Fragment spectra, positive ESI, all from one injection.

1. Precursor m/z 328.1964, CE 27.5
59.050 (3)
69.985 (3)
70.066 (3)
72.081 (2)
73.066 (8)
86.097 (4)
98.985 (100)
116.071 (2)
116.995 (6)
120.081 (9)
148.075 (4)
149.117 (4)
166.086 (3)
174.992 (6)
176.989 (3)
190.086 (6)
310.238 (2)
Not annotated.

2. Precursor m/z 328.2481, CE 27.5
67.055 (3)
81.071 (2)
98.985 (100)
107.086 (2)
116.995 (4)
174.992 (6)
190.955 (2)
Not annotated.

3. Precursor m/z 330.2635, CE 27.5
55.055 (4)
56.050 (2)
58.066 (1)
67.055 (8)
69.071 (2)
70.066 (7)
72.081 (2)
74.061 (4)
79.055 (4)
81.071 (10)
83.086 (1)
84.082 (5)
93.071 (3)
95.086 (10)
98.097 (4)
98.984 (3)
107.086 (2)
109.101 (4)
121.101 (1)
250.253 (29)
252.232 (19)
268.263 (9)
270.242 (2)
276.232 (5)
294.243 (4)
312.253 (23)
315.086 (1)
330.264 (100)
Ion C18H36NO4+, likely [M+H]+ of C18H35NO4; structure open.
Candidates for C18H35NO4 [M+H]+, with the chance of each: CC1NC(CCCCCCCCCC(O)CC(=O)O)CCC1O 0.17; CC(O)C1CCC(CCCCCCCCCC(O)CC(=O)O)N1 0.03; other 0.80
Annotated peaks: 55.055 C4H7+; 56.050 C3H6N+; 58.066 C3H8N+; 67.055 C5H7+; 69.071 C5H9+; 70.066 C4H8N+; 72.081 C4H10N+; 74.061 C3H8NO+; 79.055 C6H7+; 81.071 C6H9+; 83.086 C6H11+; 84.082 C5H10N+; 93.071 C7H9+; 95.086 C7H11+; 98.097 C6H12N+; 107.086 C8H11+; 109.101 C8H13+; 121.101 C9H13+; 250.253 C17H32N+ (loss of CH4O4); 252.232 C16H30NO+ (loss of C2H6O3); 268.263 C17H34NO+ (loss of CH2O3); 276.232 C18H30NO+ (loss of 3 H2O); 294.243 C18H32NO2+ (loss of 2 H2O); 312.253 C18H34NO3+ (loss of H2O); 330.264 precursor

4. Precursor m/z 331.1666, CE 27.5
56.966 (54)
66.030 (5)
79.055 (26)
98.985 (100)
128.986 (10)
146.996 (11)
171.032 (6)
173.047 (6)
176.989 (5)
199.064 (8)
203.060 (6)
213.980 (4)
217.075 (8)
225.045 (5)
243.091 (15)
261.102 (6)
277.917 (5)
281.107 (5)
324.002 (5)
Not annotated.

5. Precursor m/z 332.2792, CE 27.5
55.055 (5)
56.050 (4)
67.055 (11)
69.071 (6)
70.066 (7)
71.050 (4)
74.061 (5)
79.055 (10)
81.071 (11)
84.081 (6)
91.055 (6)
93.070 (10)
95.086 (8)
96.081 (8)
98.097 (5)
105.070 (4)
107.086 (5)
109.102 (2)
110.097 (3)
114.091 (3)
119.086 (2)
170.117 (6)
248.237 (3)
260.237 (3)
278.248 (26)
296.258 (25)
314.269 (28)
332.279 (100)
Ion C18H38NO4+, likely [M+H]+ of C18H37NO4; structure open.
Annotated peaks: 55.055 C4H7+; 56.050 C3H6N+; 67.055 C5H7+; 69.071 C5H9+; 70.066 C4H8N+; 71.050 C4H7O+; 74.061 C3H8NO+; 79.055 C6H7+; 81.071 C6H9+; 84.081 C5H10N+; 91.055 C7H7+; 93.070 C7H9+; 95.086 C7H11+; 96.081 C6H10N+; 98.097 C6H12N+; 105.070 C8H9+; 107.086 C8H11+; 109.102 C8H13+; 110.097 C7H12N+; 114.091 C6H12NO+; 119.086 C9H11+; 170.117 C9H16NO2+; 248.237 C17H30N+ (loss of CH8O4); 260.237 C18H30N+ (loss of H8O4); 278.248 C18H32NO+ (loss of 3 H2O); 296.258 C18H34NO2+ (loss of 2 H2O); 314.269 C18H36NO3+ (loss of H2O); 332.279 precursor

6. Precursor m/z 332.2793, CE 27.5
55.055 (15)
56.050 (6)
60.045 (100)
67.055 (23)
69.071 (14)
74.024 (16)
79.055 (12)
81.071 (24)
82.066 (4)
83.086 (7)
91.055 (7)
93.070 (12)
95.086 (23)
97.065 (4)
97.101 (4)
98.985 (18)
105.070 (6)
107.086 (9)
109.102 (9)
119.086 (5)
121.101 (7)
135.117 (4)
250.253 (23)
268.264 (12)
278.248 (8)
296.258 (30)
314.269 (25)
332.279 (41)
Ion C18H38NO4+, likely [M+H]+ of C18H37NO4; structure open.
Candidates for C18H37NO4 [M+H]+, with the chance of each: OCC(O)CCCCCCCCCCC1CCC(O)C(CO)N1 0.14; other 0.86
Annotated peaks: 55.055 C4H7+; 56.050 C3H6N+; 60.045 C2H6NO+; 67.055 C5H7+; 69.071 C5H9+; 74.024 C2H4NO2+; 79.055 C6H7+; 81.071 C6H9+; 83.086 C6H11+; 91.055 C7H7+; 93.070 C7H9+; 95.086 C7H11+; 97.101 C7H13+; 105.070 C8H9+; 107.086 C8H11+; 109.102 C8H13+; 119.086 C9H11+; 121.101 C9H13+; 250.253 C17H32N+ (loss of CH6O4); 268.264 C17H34NO+ (loss of CH2O2 + H2O); 278.248 C18H32NO+ (loss of 3 H2O); 296.258 C18H34NO2+ (loss of 2 H2O); 314.269 C18H36NO3+ (loss of H2O); 332.279 precursor

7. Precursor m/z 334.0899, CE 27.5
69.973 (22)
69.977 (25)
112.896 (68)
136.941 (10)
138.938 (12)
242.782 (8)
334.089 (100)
No confident match or formula.

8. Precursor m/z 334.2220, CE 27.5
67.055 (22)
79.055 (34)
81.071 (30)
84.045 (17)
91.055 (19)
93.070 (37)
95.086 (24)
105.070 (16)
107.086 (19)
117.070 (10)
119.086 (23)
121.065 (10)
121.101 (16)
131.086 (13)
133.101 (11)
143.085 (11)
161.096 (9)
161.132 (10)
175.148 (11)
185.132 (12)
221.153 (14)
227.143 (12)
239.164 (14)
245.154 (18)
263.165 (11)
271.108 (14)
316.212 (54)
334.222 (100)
Ion C16H32NO6+, likely [M+H]+ of C16H31NO6; structure open.
Annotated peaks: 67.055 C5H7+; 79.055 C6H7+; 81.071 C6H9+; 84.045 C4H6NO+; 91.055 C7H7+; 93.070 C7H9+; 95.086 C7H11+; 105.070 C8H9+; 107.086 C8H11+; 117.070 C9H9+; 119.086 C9H11+; 121.065 C8H9O+; 121.101 C9H13+; 131.086 C10H11+; 133.101 C10H13+; 143.085 C11H11+; 161.096 C11H13O+; 161.132 C12H17+; 175.148 C13H19+; 185.132 C14H17+; 221.153 C14H21O2+; 239.164 C14H23O3+ (loss of C2H9NO3); 245.154 C16H21O2+ (loss of H11NO4); 263.165 C16H23O3+ (loss of H9NO3); 316.212 C16H30NO5+ (loss of H2O); 334.222 precursor

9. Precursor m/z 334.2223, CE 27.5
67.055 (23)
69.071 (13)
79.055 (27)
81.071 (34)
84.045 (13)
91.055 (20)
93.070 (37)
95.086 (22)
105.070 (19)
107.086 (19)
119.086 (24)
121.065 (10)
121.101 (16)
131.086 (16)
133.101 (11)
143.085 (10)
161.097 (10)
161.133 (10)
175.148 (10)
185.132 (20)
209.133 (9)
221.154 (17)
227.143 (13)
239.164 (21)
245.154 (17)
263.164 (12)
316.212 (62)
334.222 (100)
Ion C16H32NO6+, likely [M+H]+ of C16H31NO6; structure open.
Annotated peaks: 67.055 C5H7+; 69.071 C5H9+; 79.055 C6H7+; 81.071 C6H9+; 84.045 C4H6NO+; 91.055 C7H7+; 93.070 C7H9+; 95.086 C7H11+; 105.070 C8H9+; 107.086 C8H11+; 119.086 C9H11+; 121.065 C8H9O+; 121.101 C9H13+; 131.086 C10H11+; 133.101 C10H13+; 143.085 C11H11+; 161.097 C11H13O+; 161.133 C12H17+; 175.148 C13H19+; 185.132 C14H17+; 221.154 C14H21O2+; 239.164 C14H23O3+ (loss of C2H9NO3); 245.154 C16H21O2+ (loss of H11NO4); 263.164 C16H23O3+ (loss of H9NO3); 316.212 C16H30NO5+ (loss of H2O); 334.222 precursor

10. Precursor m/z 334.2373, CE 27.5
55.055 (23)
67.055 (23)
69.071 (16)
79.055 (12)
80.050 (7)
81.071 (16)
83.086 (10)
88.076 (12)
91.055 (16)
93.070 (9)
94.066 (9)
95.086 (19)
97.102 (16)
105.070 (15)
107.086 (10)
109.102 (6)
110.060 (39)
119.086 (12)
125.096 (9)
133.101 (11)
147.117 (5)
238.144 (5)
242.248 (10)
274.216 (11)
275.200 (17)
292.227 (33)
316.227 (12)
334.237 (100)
The ion is C20H32NO3+.
Annotated peaks: 55.055 C4H7+; 67.055 C5H7+; 69.071 C5H9+; 79.055 C6H7+; 80.050 C5H6N+; 81.071 C6H9+; 83.086 C6H11+; 88.076 C4H10NO+; 91.055 C7H7+; 93.070 C7H9+; 94.066 C6H8N+; 95.086 C7H11+; 97.102 C7H13+; 105.070 C8H9+; 107.086 C8H11+; 109.102 C8H13+; 110.060 C6H8NO+; 119.086 C9H11+; 125.096 C8H13O+; 133.101 C10H13+; 147.117 C11H15+; 238.144 C13H20NO3+ (loss of C7H12); 274.216 C18H28NO+ (loss of C2H4O2); 292.227 C18H30NO2+ (loss of C2H2O); 316.227 C20H30NO2+ (loss of H2O); 334.237 precursor

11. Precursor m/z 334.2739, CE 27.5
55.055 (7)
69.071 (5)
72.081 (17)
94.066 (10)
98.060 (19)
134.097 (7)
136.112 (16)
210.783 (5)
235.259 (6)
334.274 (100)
The ion is C21H36NO2+.
Candidates for C21H35NO2 [M+H]+, with the chance of each: CCCc1ccc(NC(=O)CCCCCCCCCCCO)cc1 (in silico) 0.10; other 0.90
Annotated peaks: 55.055 C4H7+; 69.071 C5H9+; 72.081 C4H10N+; 94.066 C6H8N+; 98.060 C5H8NO+; 134.097 C9H12N+; 136.112 C9H14N+; 334.274 precursor

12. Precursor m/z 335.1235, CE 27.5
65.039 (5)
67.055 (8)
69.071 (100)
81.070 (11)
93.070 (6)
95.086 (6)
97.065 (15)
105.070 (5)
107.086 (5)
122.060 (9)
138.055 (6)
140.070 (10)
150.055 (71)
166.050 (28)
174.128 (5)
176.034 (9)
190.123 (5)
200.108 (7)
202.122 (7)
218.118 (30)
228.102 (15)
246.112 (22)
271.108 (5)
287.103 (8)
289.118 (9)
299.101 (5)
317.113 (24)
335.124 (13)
The ion is C16H19N2O6+.
Annotated peaks: 65.039 C5H5+; 67.055 C5H7+; 69.071 C5H9+; 81.070 C6H9+; 93.070 C7H9+; 95.086 C7H11+; 97.065 C6H9O+; 105.070 C8H9+; 107.086 C8H11+; 122.060 C7H8NO+; 138.055 C7H8NO2+; 140.070 C7H10NO2+; 150.055 C8H8NO2+; 166.050 C8H8NO3+; 174.128 C12H16N+; 176.034 C9H6NO3+; 190.123 C12H16NO+; 200.108 C13H14NO+; 202.122 C13H16NO+; 218.118 C13H16NO2+; 228.102 C14H14NO2+; 246.112 C14H16NO3+ (loss of C2H3NO3); 271.108 C15H15N2O3+ (loss of CH2O2 + H2O); 287.103 C15H15N2O4+ (loss of CH4O2); 289.118 C15H17N2O4+ (loss of CH2O2); 317.113 C16H17N2O5+ (loss of H2O); 335.124 precursor

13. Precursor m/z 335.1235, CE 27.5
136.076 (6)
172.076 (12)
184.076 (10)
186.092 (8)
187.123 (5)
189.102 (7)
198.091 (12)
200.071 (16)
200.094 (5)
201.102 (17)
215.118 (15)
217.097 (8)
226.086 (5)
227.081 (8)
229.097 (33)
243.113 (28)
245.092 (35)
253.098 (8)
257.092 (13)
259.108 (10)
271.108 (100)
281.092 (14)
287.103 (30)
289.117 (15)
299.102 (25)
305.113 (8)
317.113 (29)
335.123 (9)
Ion C16H19N2O6+, likely [M+H]+ of C16H18N2O6; structure open.
Annotated peaks: 136.076 C8H10NO+; 172.076 C11H10NO+; 184.076 C12H10NO+; 186.092 C12H12NO+; 187.123 C12H15N2+; 189.102 C11H13N2O+; 198.091 C13H12NO+; 200.071 C12H10NO2+; 201.102 C12H13N2O+; 215.118 C13H15N2O+; 217.097 C12H13N2O2+; 226.086 C14H12NO2+; 227.081 C13H11N2O2+; 229.097 C13H13N2O2+; 243.113 C14H15N2O2+ (loss of C2H4O4); 245.092 C13H13N2O3+ (loss of C3H6O3); 253.098 C15H13N2O2+ (loss of CH6O4); 257.092 C14H13N2O3+ (loss of C2H6O3); 259.108 C14H15N2O3+ (loss of C2H4O3); 271.108 C15H15N2O3+ (loss of CH2O2 + H2O); 281.092 C16H13N2O3+ (loss of 3 H2O); 287.103 C15H15N2O4+ (loss of CH4O2); 299.102 C16H15N2O4+ (loss of 2 H2O); 305.113 C15H17N2O5+ (loss of CH2O); 317.113 C16H17N2O5+ (loss of H2O); 335.123 precursor

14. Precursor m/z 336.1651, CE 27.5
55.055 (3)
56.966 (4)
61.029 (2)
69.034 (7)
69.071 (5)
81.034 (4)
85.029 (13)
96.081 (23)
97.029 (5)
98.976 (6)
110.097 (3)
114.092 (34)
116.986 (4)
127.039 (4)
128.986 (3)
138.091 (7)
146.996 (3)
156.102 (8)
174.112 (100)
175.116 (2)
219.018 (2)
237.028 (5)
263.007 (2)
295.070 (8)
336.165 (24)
Ion C14H26NO8+, likely [M+H]+ of C14H25NO8; structure open.
Annotated peaks: 69.034 C4H5O+; 69.071 C5H9+; 85.029 C4H5O2+; 96.081 C6H10N+; 97.029 C5H5O2+; 114.092 C6H12NO+; 138.091 C8H12NO+; 156.102 C8H14NO2+; 174.112 C8H16NO3+; 336.165 precursor

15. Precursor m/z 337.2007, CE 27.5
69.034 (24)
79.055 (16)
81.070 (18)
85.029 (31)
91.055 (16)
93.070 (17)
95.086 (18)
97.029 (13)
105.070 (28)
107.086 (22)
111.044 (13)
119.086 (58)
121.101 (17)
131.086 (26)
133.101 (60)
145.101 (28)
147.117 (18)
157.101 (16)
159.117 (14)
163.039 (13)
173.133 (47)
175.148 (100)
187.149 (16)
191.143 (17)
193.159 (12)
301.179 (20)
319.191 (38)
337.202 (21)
The ion is C19H29O5+.
Annotated peaks: 69.034 C4H5O+; 79.055 C6H7+; 81.070 C6H9+; 85.029 C4H5O2+; 91.055 C7H7+; 93.070 C7H9+; 95.086 C7H11+; 97.029 C5H5O2+; 105.070 C8H9+; 107.086 C8H11+; 111.044 C6H7O2+; 119.086 C9H11+; 121.101 C9H13+; 131.086 C10H11+; 133.101 C10H13+; 145.101 C11H13+; 147.117 C11H15+; 157.101 C12H13+; 159.117 C12H15+; 163.039 C9H7O3+; 173.133 C13H17+; 175.148 C13H19+; 187.149 C14H19+; 191.143 C13H19O+; 193.159 C13H21O+; 319.191 C19H27O4+ (loss of H2O); 337.202 precursor

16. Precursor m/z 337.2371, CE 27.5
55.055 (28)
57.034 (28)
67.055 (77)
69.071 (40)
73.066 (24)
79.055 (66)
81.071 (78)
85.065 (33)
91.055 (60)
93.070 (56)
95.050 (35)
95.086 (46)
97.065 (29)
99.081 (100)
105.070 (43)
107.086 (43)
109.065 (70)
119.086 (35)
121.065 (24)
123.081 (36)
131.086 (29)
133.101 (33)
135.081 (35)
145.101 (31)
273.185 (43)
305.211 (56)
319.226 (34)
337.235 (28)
The ion is C20H33O4+.
Annotated peaks: 55.055 C4H7+; 57.034 C3H5O+; 67.055 C5H7+; 69.071 C5H9+; 73.066 C4H9O+; 79.055 C6H7+; 81.071 C6H9+; 85.065 C5H9O+; 91.055 C7H7+; 93.070 C7H9+; 95.050 C6H7O+; 95.086 C7H11+; 97.065 C6H9O+; 99.081 C6H11O+; 105.070 C8H9+; 107.086 C8H11+; 109.065 C7H9O+; 119.086 C9H11+; 121.065 C8H9O+; 123.081 C8H11O+; 131.086 C10H11+; 133.101 C10H13+; 135.081 C9H11O+; 145.101 C11H13+; 273.185 C18H25O2+ (loss of C2H8O2); 305.211 C19H29O3+ (loss of CH4O); 337.235 precursor

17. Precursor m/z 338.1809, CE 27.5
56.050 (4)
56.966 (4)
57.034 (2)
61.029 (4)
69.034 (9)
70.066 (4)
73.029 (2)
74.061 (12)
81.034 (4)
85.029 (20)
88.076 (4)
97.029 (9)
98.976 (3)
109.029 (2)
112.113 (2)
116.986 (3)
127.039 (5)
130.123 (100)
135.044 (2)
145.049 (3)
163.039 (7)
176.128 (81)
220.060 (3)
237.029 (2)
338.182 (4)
Ion C14H28NO8+, likely [M+H]+ of C14H27NO8; structure open.
Annotated peaks: 69.034 C4H5O+; 70.066 C4H8N+; 74.061 C3H8NO+; 81.034 C5H5O+; 85.029 C4H5O2+; 97.029 C5H5O2+; 127.039 C6H7O3+; 130.123 C7H16NO+; 163.039 C9H7O3+; 176.128 C8H18NO3+; 338.182 precursor

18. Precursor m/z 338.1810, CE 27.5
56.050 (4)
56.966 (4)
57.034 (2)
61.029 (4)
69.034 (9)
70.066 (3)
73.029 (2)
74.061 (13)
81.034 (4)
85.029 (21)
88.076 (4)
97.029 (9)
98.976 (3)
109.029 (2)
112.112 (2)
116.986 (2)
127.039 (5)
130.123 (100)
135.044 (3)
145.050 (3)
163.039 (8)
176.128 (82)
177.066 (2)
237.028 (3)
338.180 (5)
Ion C14H28NO8+, likely [M+H]+ of C14H27NO8; structure open.
Annotated peaks: 69.034 C4H5O+; 74.061 C3H8NO+; 85.029 C4H5O2+; 97.029 C5H5O2+; 127.039 C6H7O3+; 130.123 C7H16NO+; 163.039 C9H7O3+; 176.128 C8H18NO3+; 338.180 precursor

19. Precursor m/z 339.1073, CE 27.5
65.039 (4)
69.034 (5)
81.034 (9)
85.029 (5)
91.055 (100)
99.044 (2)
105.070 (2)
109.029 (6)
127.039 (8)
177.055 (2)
The ion is C16H19O8+.
Candidates for C16H20O9 [M+H-H2O]+, with the chance of each: O=C(O)CC(=O)OCC1OC(OCc2ccccc2)C(O)C(O)C1O 0.30; other 0.70
Annotated peaks: 65.039 C5H5+; 69.034 C4H5O+; 81.034 C5H5O+; 85.029 C4H5O2+; 91.055 C7H7+; 109.029 C6H5O2+; 127.039 C6H7O3+

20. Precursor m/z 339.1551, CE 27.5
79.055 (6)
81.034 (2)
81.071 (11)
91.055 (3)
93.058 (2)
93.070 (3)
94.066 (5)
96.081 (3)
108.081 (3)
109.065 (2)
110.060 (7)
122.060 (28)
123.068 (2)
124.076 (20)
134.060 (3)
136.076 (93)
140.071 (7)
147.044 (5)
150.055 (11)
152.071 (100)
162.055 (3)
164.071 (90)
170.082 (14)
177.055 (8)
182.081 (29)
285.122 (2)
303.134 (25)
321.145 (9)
The ion is C16H23N2O6+.
Annotated peaks: 79.055 C6H7+; 81.071 C6H9+; 94.066 C6H8N+; 110.060 C6H8NO+; 122.060 C7H8NO+; 124.076 C7H10NO+; 136.076 C8H10NO+; 140.071 C7H10NO2+; 147.044 C9H7O2+; 150.055 C8H8NO2+; 152.071 C8H10NO2+; 164.071 C9H10NO2+; 170.082 C8H12NO3+; 177.055 C10H9O3+; 182.081 C9H12NO3+; 303.134 C16H19N2O4+ (loss of 2 H2O); 321.145 C16H21N2O5+ (loss of H2O)

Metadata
Organism listed for the study: Morus alba
MS platform: Q Exactive
Project: Reference metabolome of Morus alba, several tissues, redundant spectra removed
